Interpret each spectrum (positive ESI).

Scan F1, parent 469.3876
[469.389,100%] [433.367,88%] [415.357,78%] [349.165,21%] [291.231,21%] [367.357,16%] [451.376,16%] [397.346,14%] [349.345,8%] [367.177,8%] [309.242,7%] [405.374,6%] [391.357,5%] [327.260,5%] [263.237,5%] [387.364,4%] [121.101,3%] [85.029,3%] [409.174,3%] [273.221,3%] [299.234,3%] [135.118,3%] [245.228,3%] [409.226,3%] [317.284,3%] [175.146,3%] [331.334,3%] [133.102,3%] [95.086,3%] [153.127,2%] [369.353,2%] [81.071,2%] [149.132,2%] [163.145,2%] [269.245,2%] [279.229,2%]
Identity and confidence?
Ion C28H53O5+, likely [M+H]+ of C28H52O5; structure open. Confidence 0.86. It comes off at 1.5 min.
Peaks: 263.237 C18H31O+ | 309.242 C19H33O3+ (C9H20O2 lost) | 349.345 C24H45O+ (C4H8O4 lost) | 367.357 C24H47O2+ (C4H6O3 lost) | 387.364 C27H47O+ (CH6O4 lost) | 391.357 C26H47O2+ (C2H6O3 lost) | 397.346 C28H45O+ (H8O4 lost) | 405.374 C27H49O2+ (CH2O2 + H2O lost) | 415.357 C28H47O2+ (3 H2O lost) | 433.367 C28H49O3+ (2 H2O lost) | 451.376 C28H51O4+ (H2O lost) | 469.389 C28H53O5+ (precursor)

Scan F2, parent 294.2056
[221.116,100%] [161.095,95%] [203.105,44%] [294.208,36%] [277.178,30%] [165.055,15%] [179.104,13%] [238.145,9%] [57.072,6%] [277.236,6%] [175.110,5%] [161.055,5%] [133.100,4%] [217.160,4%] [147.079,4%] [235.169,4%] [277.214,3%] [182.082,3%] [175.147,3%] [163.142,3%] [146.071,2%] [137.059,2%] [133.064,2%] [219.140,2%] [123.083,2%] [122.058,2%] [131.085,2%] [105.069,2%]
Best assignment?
Best ion formula, uncertain: C17H28NO3+. Confidence 0.80. It comes off at 0.9 min.
Peaks: 161.095 C11H13O+ (C6H15NO2 lost) | 165.055 C9H9O3+ (C8H19N lost) | 175.110 C12H15O+ (C5H13NO2 lost) | 221.116 C13H17O3+ (C4H11N lost) | 277.178 C17H25O3+ (NH3 lost) | 294.208 C17H28NO3+ (precursor)

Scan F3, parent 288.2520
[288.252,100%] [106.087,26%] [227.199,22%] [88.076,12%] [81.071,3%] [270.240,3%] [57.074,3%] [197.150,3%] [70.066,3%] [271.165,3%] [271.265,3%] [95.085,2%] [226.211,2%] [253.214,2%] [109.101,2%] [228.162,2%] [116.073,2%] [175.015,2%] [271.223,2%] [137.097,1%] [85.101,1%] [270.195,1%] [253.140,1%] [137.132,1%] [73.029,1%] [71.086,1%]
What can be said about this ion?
Composition C16H34NO3+; not identified further. Confidence 1.00. It comes off at 1.0 min.
Peaks: 70.066 C4H8N+ | 88.076 C4H10NO+ | 95.085 C7H11+ (C9H23NO3 lost) | 106.087 C4H12NO2+ (C12H22O lost) | 109.101 C8H13+ (C8H21NO3 lost) | 137.097 C9H13O+ (C7H21NO2 lost) | 227.199 C14H27O2+ (C2H7NO lost) | 253.214 C16H29O2+ (H2O + NH3 lost) | 270.240 C16H32NO2+ (H2O lost) | 288.252 C16H34NO3+ (precursor)

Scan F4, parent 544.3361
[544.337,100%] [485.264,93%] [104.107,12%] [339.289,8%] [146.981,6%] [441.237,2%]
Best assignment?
Ion C26H52NNaO7P+, likely [M+Na]+ of C26H52NO7P; structure open. Likely class: Glycerophospholipids. Confidence 0.99. It comes off at 1.9 min.
Peaks: 104.107 C5H14NO+ | 146.981 C2H5NaO4P+ | 485.264 C23H43NaO7P+ (C3H9N lost) | 544.337 C26H52NNaO7P+ (precursor)

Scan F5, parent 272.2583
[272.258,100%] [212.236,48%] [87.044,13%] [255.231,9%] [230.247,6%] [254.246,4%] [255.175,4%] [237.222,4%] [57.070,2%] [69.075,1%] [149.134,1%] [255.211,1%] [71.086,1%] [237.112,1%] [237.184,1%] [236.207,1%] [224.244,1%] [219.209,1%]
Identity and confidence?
Ion C16H34NO2+, likely [M+H]+ of C16H33NO2; structure open. Confidence 0.95. It comes off at 1.3 min.
Ranked candidates for C16H33NO2 [M+H]+: CCCCCCCCCCCCNCCOC(C)=O (in silico), p=0.13 | something else, p=0.87
Peaks: 57.070 C4H9+ | 87.044 C4H7O2+ (C12H27N lost) | 212.236 C14H30N+ (C2H4O2 lost) | 230.247 C14H32NO+ (C2H2O lost) | 237.222 C16H29O+ (H2O + NH3 lost) | 254.246 C16H32NO+ (H2O lost) | 255.231 C16H31O2+ (NH3 lost) | 272.258 C16H34NO2+ (precursor)

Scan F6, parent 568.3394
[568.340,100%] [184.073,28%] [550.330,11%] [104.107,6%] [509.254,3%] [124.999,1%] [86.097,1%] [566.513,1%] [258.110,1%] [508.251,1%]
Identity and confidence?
Fragments are those of a lysophosphatidylcholine. Mass fits LPC 22:6, C30H50NO7P, as [M+H]+. It comes off at 1.3 min.
Peaks: 104.107 C5H14NO+ | 124.999 C2H6O4P+ | 184.073 C5H15NO4P+ | 550.330 C30H49NO6P+ (H2O lost) | 568.340 C30H51NO7P+ (precursor)

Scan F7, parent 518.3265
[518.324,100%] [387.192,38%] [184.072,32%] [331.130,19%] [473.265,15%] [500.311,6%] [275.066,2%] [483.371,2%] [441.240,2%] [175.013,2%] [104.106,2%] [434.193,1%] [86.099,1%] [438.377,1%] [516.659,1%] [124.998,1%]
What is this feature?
Lipid: LPC 18:3 (C26H48NO7P, [M+H]+). It comes off at 0.9 min.
Peaks: 104.106 C5H14NO+ | 184.072 C5H15NO4P+ | 275.066 C11H16O6P+ | 331.130 C15H24O6P+ (C11H25NO lost) | 387.192 C19H32O6P+ (C7H17NO lost) | 441.240 C23H38O6P+ (C3H11NO lost) | 473.265 C24H42O7P+ (C2H7N lost) | 500.311 C26H47NO6P+ (H2O lost) | 518.324 C26H49NO7P+ (precursor)

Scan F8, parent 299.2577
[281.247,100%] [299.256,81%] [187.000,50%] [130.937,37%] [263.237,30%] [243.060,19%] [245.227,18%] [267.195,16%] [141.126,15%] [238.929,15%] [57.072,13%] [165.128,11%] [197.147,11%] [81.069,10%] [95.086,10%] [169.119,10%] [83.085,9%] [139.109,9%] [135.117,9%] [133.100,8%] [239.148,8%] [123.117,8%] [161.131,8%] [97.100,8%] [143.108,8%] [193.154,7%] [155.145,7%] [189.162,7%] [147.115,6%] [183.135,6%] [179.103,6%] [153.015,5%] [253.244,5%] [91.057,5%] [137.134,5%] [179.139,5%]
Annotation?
Ion C18H35O3+, likely [M+H]+ of C18H34O3; structure open. Likely class: Fatty Acyls. Confidence 0.93. It comes off at 1.1 min.
Ranked candidates for C18H34O3 [M+H]+: 10-Oxooctadecanoic acid, CCCCCCCCC(=O)CCCCCCCCC(=O)O, p=0.16 | FA 18:1+1O, CCCCCCCCC1OC1CCCCCCCC(=O)O, p=0.07 | 9-Oxooctadecanoic acid, CCCCCCCCCC(=O)CCCCCCCC(=O)O, p=0.04 | 8-oxo-octadecanoic acid, CCCCCCCCCCC(=O)CCCCCCC(=O)O, p=0.04 | something else, p=0.69
Peaks: 81.069 C6H9+ | 83.085 C6H11+ | 95.086 C7H11+ | 97.100 C7H13+ | 123.117 C9H15+ (C9H20O3 lost) | 133.100 C10H13+ (C8H22O3 lost) | 135.117 C10H15+ (C8H20O3 lost) | 141.126 C9H17O+ (C9H18O2 lost) | 147.115 C11H15+ (C7H20O3 lost) | 161.131 C12H17+ (C6H18O3 lost) | 245.227 C18H29+ (3 H2O lost) | 263.237 C18H31O+ (2 H2O lost) | 281.247 C18H33O2+ (H2O lost) | 299.256 C18H35O3+ (precursor)

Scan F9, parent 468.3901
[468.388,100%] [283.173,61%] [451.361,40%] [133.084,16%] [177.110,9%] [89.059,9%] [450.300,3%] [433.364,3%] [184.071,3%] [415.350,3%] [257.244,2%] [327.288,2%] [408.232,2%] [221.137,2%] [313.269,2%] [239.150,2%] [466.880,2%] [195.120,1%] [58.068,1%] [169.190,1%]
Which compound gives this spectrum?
Ion C24H54NO7+, likely [M+NH4]+ of C24H50O7; structure open. Likely class: Organooxygen compounds. Confidence 0.97. It comes off at 1.8 min.
Ranked candidates for C24H50O7 [M+NH4]+: Hexaethylene glycol monododecyl ether, CCCCCCCCCCCCOCCOCCOCCOCCOCCOCCO, p=0.45 | CCCCCCCCCCC(C)OCCOCCOCCOCCOCCOCCO (in silico), p=0.04 | CCCCCCCC(CCCC)OCCOCCOCCOCCOCCOCCO, p=0.03 | something else, p=0.48
Peaks: 283.173 C12H27O7+ (C12H27N lost) | 451.361 C24H51O7+ (NH3 lost) | 468.388 C24H54NO7+ (precursor)

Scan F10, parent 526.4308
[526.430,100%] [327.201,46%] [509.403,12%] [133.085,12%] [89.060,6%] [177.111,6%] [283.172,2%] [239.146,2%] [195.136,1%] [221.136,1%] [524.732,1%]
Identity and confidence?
Ion C27H60NO8+, likely [M+NH4]+ of C27H56O8; structure open. Confidence 0.92. It comes off at 2.1 min.
Peaks: 283.172 C12H27O7+ | 327.201 C14H31O8+ (C13H29N lost) | 509.403 C27H57O8+ (NH3 lost) | 526.430 C27H60NO8+ (precursor)

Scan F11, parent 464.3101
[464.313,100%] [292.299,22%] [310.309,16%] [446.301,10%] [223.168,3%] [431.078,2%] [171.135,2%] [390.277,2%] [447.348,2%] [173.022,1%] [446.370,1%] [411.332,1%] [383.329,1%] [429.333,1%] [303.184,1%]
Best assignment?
Lipid LPE O-18:2 (C23H46NO6P, [M+H]+); chains and positions are not fixed. Confidence 0.93. It comes off at 2.2 min.
Peaks: 223.168 C14H23O2+ | 292.299 C20H38N+ (C3H9O6P lost) | 310.309 C20H40NO+ (C3H7O5P lost) | 390.277 C20H41NO4P+ (C3H6O2 lost) | 446.301 C23H45NO5P+ (H2O lost) | 464.313 C23H47NO6P+ (precursor)

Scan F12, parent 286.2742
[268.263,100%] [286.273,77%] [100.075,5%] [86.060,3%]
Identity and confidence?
Ion C17H36NO2+, likely [M+H]+ of C17H35NO2; structure open. Confidence 0.88. It comes off at 2.3 min.
Peaks: 100.075 C5H10NO+ (C12H26O lost) | 268.263 C17H34NO+ (H2O lost) | 286.273 C17H36NO2+ (precursor)

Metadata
Organism: Homo sapiens
Preparation in this study: Serum lipid extraction.
Method: LC-QTOF positive mode
Clinical group: benign multiple sclerosis
Material: serum
Dataset: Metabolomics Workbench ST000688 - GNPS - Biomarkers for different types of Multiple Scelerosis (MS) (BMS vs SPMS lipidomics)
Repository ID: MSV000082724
